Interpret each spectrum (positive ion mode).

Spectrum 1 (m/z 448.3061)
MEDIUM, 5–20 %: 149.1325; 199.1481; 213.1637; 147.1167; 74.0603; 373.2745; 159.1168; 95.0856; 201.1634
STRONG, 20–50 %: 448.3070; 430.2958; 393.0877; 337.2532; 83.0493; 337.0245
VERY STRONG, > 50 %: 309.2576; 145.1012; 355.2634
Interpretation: The ion is C26H42NO5+. Estimated probability 0.98. Eluted at 4.7 min.
Assigned peaks: m/z 448.3070 C26H42NO5+ (precursor) | m/z 430.2958 C26H40NO4+ loss of H2O | m/z 373.2745 C24H37O3+ loss of C2H5NO2 | m/z 355.2634 C24H35O2+ loss of C2H7NO3 | m/z 337.2532 C24H33O+ loss of C2H9NO4 | m/z 309.2576 C23H33+ loss of C3H9NO5 | m/z 213.1637 C16H21+ | m/z 201.1634 C15H21+ | m/z 199.1481 C15H19+ | m/z 159.1168 C12H15+ | m/z 149.1325 C11H17+ | m/z 147.1167 C11H15+ | m/z 145.1012 C11H13+ | m/z 95.0856 C7H11+ | m/z 83.0493 C5H7O+ | m/z 74.0603 C3H8NO+

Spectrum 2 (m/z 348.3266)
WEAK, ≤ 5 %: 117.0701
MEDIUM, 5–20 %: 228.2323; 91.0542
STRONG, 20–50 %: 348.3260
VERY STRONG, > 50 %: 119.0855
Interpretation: The ion is C23H42NO+. Estimated probability 1.00. Eluted at 4.8 min.
Assigned peaks: m/z 348.3260 C23H42NO+ (precursor) | m/z 228.2323 C14H30NO+ loss of C9H12 | m/z 119.0855 C9H11+ | m/z 117.0701 C9H9+ | m/z 91.0542 C7H7+

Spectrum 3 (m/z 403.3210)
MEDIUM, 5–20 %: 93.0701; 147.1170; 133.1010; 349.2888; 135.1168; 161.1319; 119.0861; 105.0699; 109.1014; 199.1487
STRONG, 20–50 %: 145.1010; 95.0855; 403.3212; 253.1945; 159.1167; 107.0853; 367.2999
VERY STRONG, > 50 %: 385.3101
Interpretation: The ion is C26H43O3+. Estimated probability 1.00. Eluted at 4.8 min.
Assigned peaks: m/z 403.3212 C26H43O3+ (precursor) | m/z 385.3101 C26H41O2+ loss of H2O | m/z 367.2999 C26H39O+ loss of 2 H2O | m/z 349.2888 C26H37+ loss of 3 H2O | m/z 199.1487 C15H19+ | m/z 161.1319 C12H17+ | m/z 159.1167 C12H15+ | m/z 147.1170 C11H15+ | m/z 145.1010 C11H13+ | m/z 133.1010 C10H13+ | m/z 119.0861 C9H11+ | m/z 109.1014 C8H13+ | m/z 107.0853 C8H11+ | m/z 105.0699 C8H9+ | m/z 95.0855 C7H11+ | m/z 93.0701 C7H9+

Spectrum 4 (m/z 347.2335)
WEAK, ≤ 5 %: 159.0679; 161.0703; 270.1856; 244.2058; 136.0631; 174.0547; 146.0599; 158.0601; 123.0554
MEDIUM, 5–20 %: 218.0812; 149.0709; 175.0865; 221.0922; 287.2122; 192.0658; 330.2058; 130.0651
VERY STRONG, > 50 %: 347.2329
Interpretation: C20H31N2O3+; most likely C20H30N2O3 as [M+H]+. No structure assigned. Estimated probability 0.89. Eluted at 4.8 min.
Assigned peaks: m/z 347.2329 C20H31N2O3+ (precursor) | m/z 330.2058 C20H28NO3+ loss of NH3 | m/z 287.2122 C18H27N2O+ loss of C2H4O2 | m/z 270.1856 C18H24NO+ loss of C2H7NO2 | m/z 244.2058 C17H26N+ loss of C3H5NO3 | m/z 221.0922 C11H13N2O3+ loss of C9H18 | m/z 218.0812 C12H12NO3+ loss of C8H19N | m/z 192.0658 C10H10NO3+ loss of C10H21N | m/z 175.0865 C10H11N2O+ loss of C10H20O2 | m/z 174.0547 C10H8NO2+ loss of C10H23NO | m/z 161.0703 C9H9N2O+ loss of C11H22O2 | m/z 159.0679 C10H9NO+• | m/z 158.0601 C10H8NO+ loss of C10H23NO2 | m/z 149.0709 C8H9N2O+ loss of C12H22O2 | m/z 146.0599 C9H8NO+ | m/z 136.0631 C7H8N2O+• | m/z 130.0651 C9H8N+ | m/z 123.0554 C6H7N2O+

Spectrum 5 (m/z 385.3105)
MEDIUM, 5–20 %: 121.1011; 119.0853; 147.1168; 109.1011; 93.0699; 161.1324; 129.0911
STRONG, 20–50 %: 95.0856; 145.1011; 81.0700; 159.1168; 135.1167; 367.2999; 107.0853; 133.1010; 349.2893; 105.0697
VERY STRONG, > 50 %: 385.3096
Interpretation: The ion is C26H41O2+. Estimated probability 1.00. Eluted at 4.8 min.
Assigned peaks: m/z 385.3096 C26H41O2+ (precursor) | m/z 367.2999 C26H39O+ loss of H2O | m/z 349.2893 C26H37+ loss of 2 H2O | m/z 161.1324 C12H17+ | m/z 159.1168 C12H15+ | m/z 147.1168 C11H15+ | m/z 145.1011 C11H13+ | m/z 133.1010 C10H13+ | m/z 129.0911 C7H13O2+ | m/z 119.0853 C9H11+ | m/z 109.1011 C8H13+ | m/z 107.0853 C8H11+ | m/z 105.0697 C8H9+ | m/z 95.0856 C7H11+ | m/z 93.0699 C7H9+ | m/z 81.0700 C6H9+

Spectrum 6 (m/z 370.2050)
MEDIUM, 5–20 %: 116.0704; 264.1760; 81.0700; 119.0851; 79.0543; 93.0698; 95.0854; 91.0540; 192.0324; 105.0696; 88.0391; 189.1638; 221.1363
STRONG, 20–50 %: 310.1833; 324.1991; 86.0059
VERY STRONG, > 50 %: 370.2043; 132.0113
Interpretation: C19H32NO4S+; most likely C19H31NO4S as [M+H]+. No structure assigned. Class: Carboxylic acids and derivatives. Estimated probability 0.87. Eluted at 4.7 min.
Assigned peaks: m/z 370.2043 C19H32NO4S+ (precursor) | m/z 324.1991 C18H30NO2S+ loss of CH2O2 | m/z 310.1833 C17H28NO2S+ loss of C2H4O2 | m/z 192.0324 C6H10NO4S+ loss of C13H22 | m/z 189.1638 C14H21+ loss of C5H11NO4S | m/z 132.0113 C4H6NO2S+ | m/z 119.0851 C9H11+ | m/z 116.0704 C5H10NO2+ | m/z 105.0696 C8H9+ | m/z 95.0854 C7H11+ | m/z 93.0698 C7H9+ | m/z 91.0540 C7H7+ | m/z 88.0391 C3H6NO2+ | m/z 86.0059 C3H4NS+ | m/z 81.0700 C6H9+ | m/z 79.0543 C6H7+

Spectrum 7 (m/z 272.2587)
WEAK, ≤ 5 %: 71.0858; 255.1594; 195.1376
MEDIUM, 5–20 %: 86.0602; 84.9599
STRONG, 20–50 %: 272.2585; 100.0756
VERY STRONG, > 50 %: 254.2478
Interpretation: C16H34NO2+; most likely C16H33NO2 as [M+H]+. No structure assigned. Estimated probability 0.80. Eluted at 4.8 min.
Structure candidates for C16H33NO2 [M+H]+, most likely first: CCCCCCCCCCCCN1CCOC(O)C1 (in silico) 0.11 | not listed 0.89
Assigned peaks: m/z 272.2585 C16H34NO2+ (precursor) | m/z 254.2478 C16H32NO+ loss of H2O | m/z 100.0756 C5H10NO+ loss of C11H24O | m/z 86.0602 C4H8NO+ loss of C12H26O | m/z 71.0858 C5H11+

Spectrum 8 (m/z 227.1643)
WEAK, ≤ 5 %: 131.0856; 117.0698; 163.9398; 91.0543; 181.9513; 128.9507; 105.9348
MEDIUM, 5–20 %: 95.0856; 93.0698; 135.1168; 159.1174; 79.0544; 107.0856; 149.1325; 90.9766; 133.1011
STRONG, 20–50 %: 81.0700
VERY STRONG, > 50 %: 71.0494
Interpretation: The ion is C13H23O3+. Estimated probability 1.00. Eluted at 4.9 min.
Assigned peaks: m/z 159.1174 C12H15+ loss of CH8O3 | m/z 149.1325 C11H17+ loss of C2H6O3 | m/z 133.1011 C10H13+ loss of C3H10O3 | m/z 131.0856 C10H11+ loss of C3H12O3 | m/z 117.0698 C9H9+ loss of C4H14O3 | m/z 107.0856 C8H11+ loss of C5H12O3 | m/z 95.0856 C7H11+ loss of C6H12O3 | m/z 93.0698 C7H9+ loss of C6H14O3 | m/z 81.0700 C6H9+ loss of C7H14O3 | m/z 79.0544 C6H7+ loss of C7H16O3 | m/z 71.0494 C4H7O+ loss of C9H16O2

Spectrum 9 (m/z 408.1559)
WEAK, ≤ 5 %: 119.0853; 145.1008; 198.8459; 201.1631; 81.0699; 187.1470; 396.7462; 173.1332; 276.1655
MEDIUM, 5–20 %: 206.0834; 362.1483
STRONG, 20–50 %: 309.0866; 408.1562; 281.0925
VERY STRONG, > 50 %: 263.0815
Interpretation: C22H22N3O5+; most likely C22H21N3O5 as [M+H]+. No structure assigned. Estimated probability 0.94. Eluted at 4.9 min.
Structure candidates for C22H21N3O5 [M+H]+, most likely first: CC(C)C(NC(=O)c1cc2c([nH]c3ccccc32)c(-c2ccc(CO)o2)n1)C(=O)O (in silico) 0.23 | not listed 0.77
Assigned peaks: m/z 408.1562 C22H22N3O5+ (precursor) | m/z 309.0866 C17H13N2O4+ loss of C5H9NO | m/z 281.0925 C16H13N2O3+ loss of C6H9NO2 | m/z 263.0815 C16H11N2O2+ loss of C6H11NO3 | m/z 206.0834 C14H10N2+• | m/z 145.1008 C11H13+ | m/z 119.0853 C9H11+

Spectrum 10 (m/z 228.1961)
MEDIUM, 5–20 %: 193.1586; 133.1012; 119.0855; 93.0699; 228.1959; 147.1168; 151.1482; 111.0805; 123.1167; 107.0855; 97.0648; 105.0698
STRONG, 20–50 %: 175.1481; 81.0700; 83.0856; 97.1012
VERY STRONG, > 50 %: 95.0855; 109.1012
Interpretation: The ion is C13H26NO2+. Class: Fatty Acyls. Estimated probability 1.00. Eluted at 4.7 min.
Assigned peaks: m/z 228.1959 C13H26NO2+ (precursor) | m/z 193.1586 C13H21O+ loss of H2O + NH3 | m/z 175.1481 C13H19+ loss of 2 H2O + NH3 | m/z 151.1482 C11H19+ loss of C2H7NO2 | m/z 147.1168 C11H15+ loss of C2H11NO2 | m/z 133.1012 C10H13+ loss of C3H13NO2 | m/z 123.1167 C9H15+ loss of C4H11NO2 | m/z 119.0855 C9H11+ loss of C4H15NO2 | m/z 111.0805 C7H11O+ loss of C6H15NO | m/z 109.1012 C8H13+ loss of C5H13NO2 | m/z 107.0855 C8H11+ loss of C5H15NO2 | m/z 105.0698 C8H9+ loss of C5H17NO2 | m/z 97.1012 C7H13+ loss of C6H13NO2 | m/z 97.0648 C6H9O+ loss of C7H17NO | m/z 95.0855 C7H11+ loss of C6H15NO2 | m/z 93.0699 C7H9+ loss of C6H17NO2 | m/z 83.0856 C6H11+ loss of C7H15NO2 | m/z 81.0700 C6H9+ loss of C7H17NO2

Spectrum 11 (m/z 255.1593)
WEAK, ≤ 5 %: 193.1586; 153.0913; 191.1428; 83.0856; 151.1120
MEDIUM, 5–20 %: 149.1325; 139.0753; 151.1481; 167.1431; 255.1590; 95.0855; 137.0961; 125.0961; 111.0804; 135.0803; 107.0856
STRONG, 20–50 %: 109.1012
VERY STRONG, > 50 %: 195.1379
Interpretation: The ion is C14H23O4+. Estimated probability 0.99. Eluted at 4.7 min.
Assigned peaks: m/z 255.1590 C14H23O4+ (precursor) | m/z 195.1379 C12H19O2+ loss of C2H4O2 | m/z 167.1431 C11H19O+ loss of C3H4O3 | m/z 151.1481 C11H19+ loss of C3H4O4 | m/z 149.1325 C11H17+ loss of C3H6O4 | m/z 139.0753 C8H11O2+ loss of C6H12O2 | m/z 137.0961 C9H13O+ loss of C5H10O3 | m/z 135.0803 C9H11O+ loss of C5H12O3 | m/z 125.0961 C8H13O+ loss of C6H10O3 | m/z 111.0804 C7H11O+ loss of C7H12O3 | m/z 109.1012 C8H13+ loss of C6H10O4 | m/z 107.0856 C8H11+ loss of C6H12O4 | m/z 95.0855 C7H11+ loss of C7H12O4

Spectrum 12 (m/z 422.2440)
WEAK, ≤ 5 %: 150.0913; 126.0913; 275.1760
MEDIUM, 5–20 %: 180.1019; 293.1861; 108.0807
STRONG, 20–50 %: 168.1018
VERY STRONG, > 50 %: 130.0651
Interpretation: C25H32N3O3+; most likely C25H31N3O3 as [M+H]+. No structure assigned. Estimated probability 0.90. Eluted at 4.8 min.
Assigned peaks: m/z 293.1861 C16H25N2O3+ loss of C9H7N | m/z 180.1019 C10H14NO2+ | m/z 168.1018 C9H14NO2+ | m/z 130.0651 C9H8N+ | m/z 108.0807 C7H10N+

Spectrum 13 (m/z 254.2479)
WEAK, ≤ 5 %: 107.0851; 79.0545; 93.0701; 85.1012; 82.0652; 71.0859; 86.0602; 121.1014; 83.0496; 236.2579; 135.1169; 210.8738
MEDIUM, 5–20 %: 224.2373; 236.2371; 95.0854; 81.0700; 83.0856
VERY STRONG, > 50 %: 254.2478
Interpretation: The ion is C16H32NO+. Estimated probability 0.99. Eluted at 4.9 min.
Assigned peaks: m/z 254.2478 C16H32NO+ (precursor) | m/z 236.2371 C16H30N+ loss of H2O | m/z 224.2373 C15H30N+ loss of CH2O | m/z 107.0851 C8H11+ loss of C8H21NO | m/z 95.0854 C7H11+ loss of C9H21NO | m/z 93.0701 C7H9+ loss of C9H23NO | m/z 86.0602 C4H8NO+ loss of C12H24 | m/z 85.1012 C6H13+ loss of C10H19NO | m/z 83.0856 C6H11+ loss of C10H21NO | m/z 83.0496 C5H7O+ loss of C11H25N | m/z 82.0652 C5H8N+ loss of C11H24O | m/z 81.0700 C6H9+ loss of C10H23NO | m/z 79.0545 C6H7+ loss of C10H25NO | m/z 71.0859 C5H11+ loss of C11H21NO

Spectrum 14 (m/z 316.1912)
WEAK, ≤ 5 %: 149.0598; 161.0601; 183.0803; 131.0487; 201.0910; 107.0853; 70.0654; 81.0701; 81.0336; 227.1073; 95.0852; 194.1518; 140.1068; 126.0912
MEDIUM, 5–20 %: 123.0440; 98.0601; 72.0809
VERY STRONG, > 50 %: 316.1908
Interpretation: The ion is C19H26NO3+. Estimated probability 0.99. Eluted at 4.8 min.
Structure candidates for C19H25NO3 [M+H]+, most likely first: O=C(C=CC=CCCCCc1ccc(O)c(O)c1)N1CCCC1 (in silico) 0.18 | not listed 0.82
Assigned peaks: m/z 316.1908 C19H26NO3+ (precursor) | m/z 227.1073 C15H15O2+ loss of C4H11NO | m/z 201.0910 C13H13O2+ loss of C6H13NO | m/z 183.0803 C13H11O+ loss of C6H15NO2 | m/z 161.0601 C10H9O2+ loss of C9H17NO | m/z 149.0598 C9H9O2+ loss of C10H17NO | m/z 140.1068 C8H14NO+ loss of C11H12O2 | m/z 131.0487 C9H7O+ loss of C10H19NO2 | m/z 126.0912 C7H12NO+ loss of C12H14O2 | m/z 123.0440 C7H7O2+ loss of C12H19NO | m/z 107.0853 C8H11+ | m/z 98.0601 C5H8NO+ | m/z 95.0852 C7H11+ | m/z 81.0701 C6H9+ | m/z 81.0336 C5H5O+ | m/z 72.0809 C4H10N+ | m/z 70.0654 C4H8N+

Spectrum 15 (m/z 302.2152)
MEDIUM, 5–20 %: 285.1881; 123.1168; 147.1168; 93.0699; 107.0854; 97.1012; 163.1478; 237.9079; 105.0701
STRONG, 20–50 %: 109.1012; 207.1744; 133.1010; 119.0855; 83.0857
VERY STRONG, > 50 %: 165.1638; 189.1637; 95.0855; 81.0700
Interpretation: Tentative composition C16H32NO2S+. Estimated probability 0.81. Eluted at 4.8 min.
Assigned peaks: m/z 285.1881 C16H29O2S+ loss of NH3 | m/z 207.1744 C14H23O+ loss of C2H9NOS | m/z 189.1637 C14H21+ loss of C2H11NO2S | m/z 165.1638 C12H21+ loss of C4H11NO2S | m/z 163.1478 C12H19+ loss of C4H13NO2S | m/z 147.1168 C11H15+ loss of C5H17NO2S | m/z 133.1010 C10H13+ loss of C6H19NO2S | m/z 123.1168 C9H15+ loss of C7H17NO2S | m/z 119.0855 C9H11+ loss of C7H21NO2S | m/z 109.1012 C8H13+ loss of C8H19NO2S | m/z 107.0854 C8H11+ loss of C8H21NO2S | m/z 105.0701 C8H9+ loss of C8H23NO2S | m/z 97.1012 C7H13+ | m/z 95.0855 C7H11+ | m/z 93.0699 C7H9+ | m/z 83.0857 C6H11+ | m/z 81.0700 C6H9+

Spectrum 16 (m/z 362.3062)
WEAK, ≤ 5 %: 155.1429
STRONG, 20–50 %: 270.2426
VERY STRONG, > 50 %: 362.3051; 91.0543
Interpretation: The ion is C23H40NO2+. Estimated probability 0.99. Eluted at 4.8 min.
Assigned peaks: m/z 362.3051 C23H40NO2+ (precursor) | m/z 270.2426 C16H32NO2+ loss of C7H8 | m/z 91.0543 C7H7+

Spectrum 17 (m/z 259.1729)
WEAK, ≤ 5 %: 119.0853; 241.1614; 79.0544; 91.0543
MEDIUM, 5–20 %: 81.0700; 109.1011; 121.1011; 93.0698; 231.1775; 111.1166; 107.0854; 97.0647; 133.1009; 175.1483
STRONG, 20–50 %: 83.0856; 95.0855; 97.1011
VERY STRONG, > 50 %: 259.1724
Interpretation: The ion is C14H27O2S+. Estimated probability 0.97. Eluted at 4.7 min.
Assigned peaks: m/z 259.1724 C14H27O2S+ (precursor) | m/z 241.1614 C14H25OS+ loss of H2O | m/z 231.1775 C13H27OS+ loss of CO | m/z 175.1483 C13H19+ loss of CH8O2S | m/z 133.1009 C10H13+ loss of C4H14O2S | m/z 119.0853 C9H11+ loss of C5H16O2S | m/z 111.1166 C8H15+ loss of C6H12O2S | m/z 109.1011 C8H13+ loss of C6H14O2S | m/z 107.0854 C8H11+ loss of C6H16O2S | m/z 97.1011 C7H13+ loss of C7H14O2S | m/z 97.0647 C6H9O+ loss of C8H18OS | m/z 95.0855 C7H11+ loss of C7H16O2S | m/z 93.0698 C7H9+ loss of C7H18O2S | m/z 91.0543 C7H7+ loss of C7H20O2S | m/z 83.0856 C6H11+ loss of C8H16O2S | m/z 81.0700 C6H9+ loss of C8H18O2S | m/z 79.0544 C6H7+ loss of C8H20O2S

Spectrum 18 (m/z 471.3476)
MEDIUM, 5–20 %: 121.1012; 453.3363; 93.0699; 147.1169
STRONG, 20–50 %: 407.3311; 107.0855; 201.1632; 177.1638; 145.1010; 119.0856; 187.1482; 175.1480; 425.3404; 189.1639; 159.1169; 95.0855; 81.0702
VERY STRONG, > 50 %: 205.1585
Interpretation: The ion is C30H47O4+. Class: Prenol lipids. Estimated probability 1.00. Eluted at 4.8 min.
Assigned peaks: m/z 453.3363 C30H45O3+ loss of H2O | m/z 425.3404 C29H45O2+ loss of CH2O2 | m/z 407.3311 C29H43O+ loss of CH2O2 + H2O | m/z 205.1585 C14H21O+ | m/z 201.1632 C15H21+ | m/z 189.1639 C14H21+ | m/z 187.1482 C14H19+ | m/z 177.1638 C13H21+ | m/z 175.1480 C13H19+ | m/z 159.1169 C12H15+ | m/z 147.1169 C11H15+ | m/z 145.1010 C11H13+ | m/z 119.0856 C9H11+ | m/z 107.0855 C8H11+ | m/z 95.0855 C7H11+ | m/z 93.0699 C7H9+ | m/z 81.0702 C6H9+

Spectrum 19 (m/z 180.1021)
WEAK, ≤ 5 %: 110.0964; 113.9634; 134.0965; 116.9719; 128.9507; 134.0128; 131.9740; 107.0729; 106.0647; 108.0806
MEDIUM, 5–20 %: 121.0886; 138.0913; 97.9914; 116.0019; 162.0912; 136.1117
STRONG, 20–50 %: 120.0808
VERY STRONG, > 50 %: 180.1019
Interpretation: The ion is C10H14NO2+. Estimated probability 0.99. Eluted at 4.8 min.
Assigned peaks: m/z 180.1019 C10H14NO2+ (precursor) | m/z 162.0912 C10H12NO+ loss of H2O | m/z 138.0913 C8H12NO+ loss of C2H2O | m/z 136.1117 C9H14N+ loss of CO2 | m/z 134.0965 C9H12N+ loss of CH2O2 | m/z 120.0808 C8H10N+ loss of C2H4O2 | m/z 110.0964 C7H12N+ loss of C3H2O2 | m/z 108.0806 C7H10N+ loss of C3H4O2 | m/z 106.0647 C7H8N+ loss of C3H6O2

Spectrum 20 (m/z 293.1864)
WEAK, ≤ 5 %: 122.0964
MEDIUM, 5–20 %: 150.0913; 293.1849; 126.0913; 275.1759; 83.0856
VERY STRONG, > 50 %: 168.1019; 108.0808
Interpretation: The ion is C16H25N2O3+. Estimated probability 0.98. Eluted at 4.8 min.
Assigned peaks: m/z 293.1849 C16H25N2O3+ (precursor) | m/z 275.1759 C16H23N2O2+ loss of H2O | m/z 168.1019 C9H14NO2+ loss of C7H11NO | m/z 150.0913 C9H12NO+ loss of C7H13NO2 | m/z 126.0913 C7H12NO+ loss of C9H13NO2 | m/z 108.0808 C7H10N+ loss of C9H15NO3 | m/z 83.0856 C6H11+

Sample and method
Listed for the study as a whole: Homo sapiens, Solanum lycopersicum
Acquired on: Q Exactive
Study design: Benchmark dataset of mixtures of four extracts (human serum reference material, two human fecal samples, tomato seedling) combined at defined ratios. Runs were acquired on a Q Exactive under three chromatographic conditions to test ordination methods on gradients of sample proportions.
Run details: group: mixture percent fecal 1_fecal 2_tomato_serum: 20_20_40_20; material: mixture of extracts; extract: 70/30 methanol/water, SPE; method: C18-polar chromatography, positive mode, Q Exactive
Title: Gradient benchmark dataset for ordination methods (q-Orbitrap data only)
